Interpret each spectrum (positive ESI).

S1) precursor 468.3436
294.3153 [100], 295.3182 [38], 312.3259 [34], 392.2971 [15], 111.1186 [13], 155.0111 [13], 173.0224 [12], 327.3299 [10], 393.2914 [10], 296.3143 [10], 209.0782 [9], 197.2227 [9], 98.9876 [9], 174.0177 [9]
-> Composition C23H51NO6P+; not identified further. Retention 448 s.

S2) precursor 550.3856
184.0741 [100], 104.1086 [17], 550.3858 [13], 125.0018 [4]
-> Fragments are those of a lysophosphatidylcholine. Mass fits LPC 20:1, C28H56NO7P, as [M+H]+. The chain is known only by its carbons and double bonds. Retention 451 s.

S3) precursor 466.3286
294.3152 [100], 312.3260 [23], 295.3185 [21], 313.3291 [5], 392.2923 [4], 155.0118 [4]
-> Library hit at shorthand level: LPE O-18:1 | C23H48NO6P | [M+H]+. Belongs to ether lysophosphatidylethanolamine. Retention 452 s.

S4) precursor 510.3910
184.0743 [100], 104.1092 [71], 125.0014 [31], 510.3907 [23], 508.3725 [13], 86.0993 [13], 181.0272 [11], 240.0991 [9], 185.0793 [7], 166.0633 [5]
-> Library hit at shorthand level: LPC O-18:0 | C26H56NO6P | [M+H]+. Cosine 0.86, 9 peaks. Retention 455 s.

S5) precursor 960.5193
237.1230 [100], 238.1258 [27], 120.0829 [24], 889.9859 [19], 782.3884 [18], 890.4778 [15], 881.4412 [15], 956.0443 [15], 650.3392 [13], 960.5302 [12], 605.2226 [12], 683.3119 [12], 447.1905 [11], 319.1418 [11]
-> Unknown. Retention 468 s.

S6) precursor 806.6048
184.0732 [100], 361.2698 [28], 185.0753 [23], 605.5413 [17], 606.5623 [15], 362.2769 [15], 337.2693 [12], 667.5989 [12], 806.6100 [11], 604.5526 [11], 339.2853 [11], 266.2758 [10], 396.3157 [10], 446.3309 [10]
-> Best ion formula, uncertain: C47H85NO7P+. Retention 469 s.

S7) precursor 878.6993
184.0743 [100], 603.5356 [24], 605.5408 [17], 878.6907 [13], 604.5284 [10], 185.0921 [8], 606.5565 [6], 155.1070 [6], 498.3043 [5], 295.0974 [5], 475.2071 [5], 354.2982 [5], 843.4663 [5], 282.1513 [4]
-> ether phosphatidylcholine; PC O-44:5; C52H96NO7P; [M+H]+. Retention 474 s.

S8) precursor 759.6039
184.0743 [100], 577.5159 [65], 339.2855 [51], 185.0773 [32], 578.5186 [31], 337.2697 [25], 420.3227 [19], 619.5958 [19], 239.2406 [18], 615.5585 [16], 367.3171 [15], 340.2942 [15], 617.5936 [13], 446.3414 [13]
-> No annotation. Retention 483 s.

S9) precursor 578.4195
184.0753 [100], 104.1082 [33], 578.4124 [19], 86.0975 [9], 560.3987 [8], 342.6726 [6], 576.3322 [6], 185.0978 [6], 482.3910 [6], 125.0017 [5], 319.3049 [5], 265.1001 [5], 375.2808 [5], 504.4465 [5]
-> Level 3: LPC 22:1 | C30H60NO7P | [M+H]+. Retention 492 s.

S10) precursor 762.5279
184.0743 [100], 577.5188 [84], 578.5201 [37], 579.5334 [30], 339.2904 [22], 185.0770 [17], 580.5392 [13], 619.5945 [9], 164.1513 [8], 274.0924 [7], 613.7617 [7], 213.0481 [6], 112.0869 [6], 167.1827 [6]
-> Fragments are those of a phosphatidylserine. Mass fits PS 34:1, C40H76NO10P, as [M+H]+. Sum composition; the individual chains are not resolved. Retention 495 s.

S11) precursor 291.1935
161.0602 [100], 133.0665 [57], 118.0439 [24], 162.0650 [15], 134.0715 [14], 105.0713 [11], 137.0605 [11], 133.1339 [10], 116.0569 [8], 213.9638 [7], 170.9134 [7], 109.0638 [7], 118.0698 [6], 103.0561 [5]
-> Putatively Octinoxate (C18H26O3, [M+H]+): CCCCC(CC)COC(=O)C=Cc1ccc(OC)cc1. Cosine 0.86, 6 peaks. Retention 502 s.

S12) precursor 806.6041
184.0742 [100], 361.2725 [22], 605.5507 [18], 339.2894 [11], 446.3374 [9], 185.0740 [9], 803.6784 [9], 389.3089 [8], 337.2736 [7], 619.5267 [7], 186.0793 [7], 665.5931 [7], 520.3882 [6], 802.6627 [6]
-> Best ion formula, uncertain: C47H85NO7P+. Likely class: Glycerophospholipids. Retention 502 s.

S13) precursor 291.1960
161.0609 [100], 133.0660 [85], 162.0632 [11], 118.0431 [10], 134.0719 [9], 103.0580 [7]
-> Putatively Octinoxate (C18H26O3, [M+H]+): CCCCC(CC)COC(=O)C=Cc1ccc(OC)cc1. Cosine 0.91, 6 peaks. Retention 503 s.

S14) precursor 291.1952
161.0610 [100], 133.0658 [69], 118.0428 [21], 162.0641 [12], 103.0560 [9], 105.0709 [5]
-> Neutral formula C18H26O3 ([M+H]+); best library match Octinoxate, SMILES CCCCC(CC)COC(=O)C=Cc1ccc(OC)cc1. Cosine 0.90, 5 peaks. Retention 506 s.

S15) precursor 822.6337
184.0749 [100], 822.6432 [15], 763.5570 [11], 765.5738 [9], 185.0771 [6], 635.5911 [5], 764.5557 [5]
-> [M+H]+ of PC O-40:5, C48H88NO7P (rule-based lipid annotation). Sum composition; the individual chains are not resolved. Retention 513 s.

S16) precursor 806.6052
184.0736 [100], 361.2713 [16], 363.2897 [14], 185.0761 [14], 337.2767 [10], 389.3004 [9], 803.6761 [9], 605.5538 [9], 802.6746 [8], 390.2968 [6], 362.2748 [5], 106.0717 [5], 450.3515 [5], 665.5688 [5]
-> Best ion formula, uncertain: C47H85NO7P+. Likely class: Glycerophospholipids. Retention 514 s.

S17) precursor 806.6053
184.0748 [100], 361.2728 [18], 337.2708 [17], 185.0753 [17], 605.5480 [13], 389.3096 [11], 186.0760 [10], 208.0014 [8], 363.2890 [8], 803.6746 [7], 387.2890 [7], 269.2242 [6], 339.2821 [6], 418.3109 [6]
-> Best ion formula, uncertain: C47H85NO7P+. Likely class: Glycerophospholipids. Retention 518 s.

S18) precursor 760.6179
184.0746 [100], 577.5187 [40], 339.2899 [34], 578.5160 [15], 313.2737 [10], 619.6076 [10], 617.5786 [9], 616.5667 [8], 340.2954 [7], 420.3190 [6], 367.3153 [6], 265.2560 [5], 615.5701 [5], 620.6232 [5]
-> Level 3: PC O-35:1 | C43H86NO7P | [M+H]+. Only the total of carbons and double bonds is known. Retention 523 s.

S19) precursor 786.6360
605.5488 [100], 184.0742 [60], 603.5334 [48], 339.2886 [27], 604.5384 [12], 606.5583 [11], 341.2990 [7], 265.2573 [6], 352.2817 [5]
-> Precursor ion composition C45H89NO7P+; no structure assigned. Retention 531 s.

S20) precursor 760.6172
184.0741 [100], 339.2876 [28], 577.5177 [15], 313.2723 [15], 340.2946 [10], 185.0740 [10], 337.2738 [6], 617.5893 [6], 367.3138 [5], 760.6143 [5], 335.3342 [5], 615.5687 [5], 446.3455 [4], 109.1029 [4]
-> ether phosphatidylcholine; PC O-35:1; C43H86NO7P; [M+H]+. Retention 534 s.

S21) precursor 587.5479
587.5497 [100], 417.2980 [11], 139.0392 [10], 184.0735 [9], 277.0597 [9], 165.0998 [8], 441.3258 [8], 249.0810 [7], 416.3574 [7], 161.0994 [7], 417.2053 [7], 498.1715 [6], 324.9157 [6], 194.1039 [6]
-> Unknown. Retention 544 s.

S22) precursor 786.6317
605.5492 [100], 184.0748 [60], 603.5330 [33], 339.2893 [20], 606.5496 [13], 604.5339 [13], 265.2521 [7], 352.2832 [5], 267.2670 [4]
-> Precursor ion composition C45H89NO7P+; no structure assigned. Retention 553 s.

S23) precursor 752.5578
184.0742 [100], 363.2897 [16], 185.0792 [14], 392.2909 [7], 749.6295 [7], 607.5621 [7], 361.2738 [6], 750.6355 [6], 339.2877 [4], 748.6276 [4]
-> Composition C43H79NO7P+; not identified further. Likely class: Glycerophospholipids. Retention 556 s.

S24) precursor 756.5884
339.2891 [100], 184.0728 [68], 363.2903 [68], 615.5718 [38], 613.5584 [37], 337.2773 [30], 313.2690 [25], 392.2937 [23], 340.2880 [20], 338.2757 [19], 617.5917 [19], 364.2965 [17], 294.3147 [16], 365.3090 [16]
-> Composition C43H83NO7P+; not identified further. Likely class: Glycerophospholipids. Retention 563 s.

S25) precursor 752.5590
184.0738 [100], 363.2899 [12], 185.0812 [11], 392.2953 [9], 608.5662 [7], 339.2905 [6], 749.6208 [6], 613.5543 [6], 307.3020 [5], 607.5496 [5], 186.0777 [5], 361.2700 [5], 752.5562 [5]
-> Composition C43H79NO7P+; not identified further. Likely class: Glycerophospholipids. Retention 563 s.

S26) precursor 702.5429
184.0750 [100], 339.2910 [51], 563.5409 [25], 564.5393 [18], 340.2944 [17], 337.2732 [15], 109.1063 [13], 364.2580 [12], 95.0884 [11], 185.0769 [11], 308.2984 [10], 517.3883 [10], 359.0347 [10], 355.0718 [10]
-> Composition C39H77NO7P+; not identified further. Retention 569 s.

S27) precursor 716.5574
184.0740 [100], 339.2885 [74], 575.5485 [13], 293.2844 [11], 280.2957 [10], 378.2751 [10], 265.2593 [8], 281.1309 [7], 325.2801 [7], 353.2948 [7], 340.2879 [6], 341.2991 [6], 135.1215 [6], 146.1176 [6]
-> Lipid: PC O-32:2 (C40H78NO7P, [M+H]+). Sum composition; the individual chains are not resolved. Retention 578 s.

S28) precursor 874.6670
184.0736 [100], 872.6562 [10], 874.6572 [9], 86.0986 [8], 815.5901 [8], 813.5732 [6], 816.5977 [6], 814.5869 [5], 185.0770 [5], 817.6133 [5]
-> ether phosphatidylcholine; PC O-44:7; C52H92NO7P; [M+H]+. Retention 580 s.

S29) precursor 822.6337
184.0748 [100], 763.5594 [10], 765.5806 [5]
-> ether phosphatidylcholine; PC O-40:5; C48H88NO7P; [M+H]+. Retention 590 s.

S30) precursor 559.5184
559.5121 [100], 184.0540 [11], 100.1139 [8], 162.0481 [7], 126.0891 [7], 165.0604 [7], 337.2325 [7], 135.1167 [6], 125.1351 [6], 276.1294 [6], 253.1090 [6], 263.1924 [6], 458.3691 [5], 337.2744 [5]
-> Unknown. Retention 596 s.

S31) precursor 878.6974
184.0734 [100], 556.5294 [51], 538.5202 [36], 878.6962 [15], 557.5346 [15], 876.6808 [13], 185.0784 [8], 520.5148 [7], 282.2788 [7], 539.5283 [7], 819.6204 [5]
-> Level 3: PC O-44:5 | C52H96NO7P | [M+H]+. Retention 603 s.

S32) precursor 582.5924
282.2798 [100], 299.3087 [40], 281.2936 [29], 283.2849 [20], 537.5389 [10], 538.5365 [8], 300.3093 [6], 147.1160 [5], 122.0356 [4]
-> Composition C36H76N3O2+; not identified further. Another ion of the same compound would help confirm this. Retention 603 s.

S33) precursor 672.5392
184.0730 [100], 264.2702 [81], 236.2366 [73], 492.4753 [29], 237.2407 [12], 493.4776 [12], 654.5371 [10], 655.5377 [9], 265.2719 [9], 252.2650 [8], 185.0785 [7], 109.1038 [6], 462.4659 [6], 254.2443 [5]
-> Level 3: HexCer 32:1;O2 | C38H73NO8 | [M+H]+. Retention 605 s.

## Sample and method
Organism: Homo sapiens
Mass spectrometer: maXis
Clinical group: cystic fibrosis
Material: sputum
Extract: ethyl acetate and methanol
Method: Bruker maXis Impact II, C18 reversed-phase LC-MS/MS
Data set: Longitudinal CF Sputum Samples
MassIVE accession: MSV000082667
